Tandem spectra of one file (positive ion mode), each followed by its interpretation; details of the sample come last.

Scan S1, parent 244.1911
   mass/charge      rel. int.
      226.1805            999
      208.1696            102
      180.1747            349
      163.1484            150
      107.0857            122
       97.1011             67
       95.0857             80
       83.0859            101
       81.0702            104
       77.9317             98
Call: C13H26NO3+; most likely C13H25NO3 as [M+H]+. No structure assigned. Likely class: Fatty Acyls. (p = 0.96). RT 228 s.
Fragment ions: 81.0702 = C6H9+ | 83.0859 = C6H11+ | 95.0857 = C7H11+ | 97.1011 = C7H13+ | 107.0857 = C8H11+ | 163.1484 = C12H19+ | 180.1747 = C12H22N+ | 208.1696 = C13H22NO+ | 226.1805 = C13H24NO2+
Structure candidates for C13H25NO3 [M+H]+, most likely first: 13-amino-13-oxotridecanoic acid, NC(=O)CCCCCCCCCCCC(=O)O (in silico) (0.21) | other (0.79)

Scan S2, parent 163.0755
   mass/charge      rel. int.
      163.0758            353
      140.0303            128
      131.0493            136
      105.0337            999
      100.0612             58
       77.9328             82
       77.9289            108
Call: C10H11O2+; most likely C10H10O2 as [M+H]+. No structure assigned. (p = 0.92). RT 230 s.
Fragment ions: 105.0337 = C7H5O+ | 131.0493 = C9H7O+ | 163.0758 = precursor
Structure candidates for C10H10O2 [M+H]+, most likely first: [6-(2-methoxyethenyl)cyclohexa-2,4-dien-1-ylidene]methanone, COC=CC1C=CC=CC1=C=O (0.22) | 1-(7-methoxycyclohepta-1,3,4,6-tetraen-1-yl)ethanone, COC1=CC=C=CC=C1C(C)=O (0.15) | Allyl benzoate, C=CCOC(=O)c1ccccc1 (0.12) | other (0.51)

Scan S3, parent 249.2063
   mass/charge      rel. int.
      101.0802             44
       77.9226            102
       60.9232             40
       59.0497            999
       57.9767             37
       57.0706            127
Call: C13H29O4+; most likely C13H28O4 as [M+H]+. No structure assigned. (p = 0.91). RT 239 s.
Fragment ions: 57.0706 = C4H9+ | 59.0497 = C3H7O+

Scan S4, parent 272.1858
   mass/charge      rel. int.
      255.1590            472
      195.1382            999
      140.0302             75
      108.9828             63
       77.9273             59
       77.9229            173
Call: Composition C14H26NO4+; not identified further. (p = 0.96). RT 249 s.
Fragment ions: 195.1382 = C12H19O2+ | 255.1590 = C14H23O4+

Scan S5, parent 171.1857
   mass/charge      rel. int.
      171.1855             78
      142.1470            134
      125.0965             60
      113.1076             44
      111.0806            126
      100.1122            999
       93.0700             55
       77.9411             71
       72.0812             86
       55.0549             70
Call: Composition C10H23N2+; not identified further. (p = 1.00). RT 290 s.
Fragment ions: 55.0549 = C4H7+ | 72.0812 = C4H10N+ | 93.0700 = C7H9+ | 100.1122 = C6H14N+ | 113.1076 = C6H13N2+ | 171.1855 = precursor

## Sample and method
MS platform: Q Exactive
This injection: run type: blank
Data set: Pharm vs Control Skin study
Tags: Skin, Metabolomics, Drugs
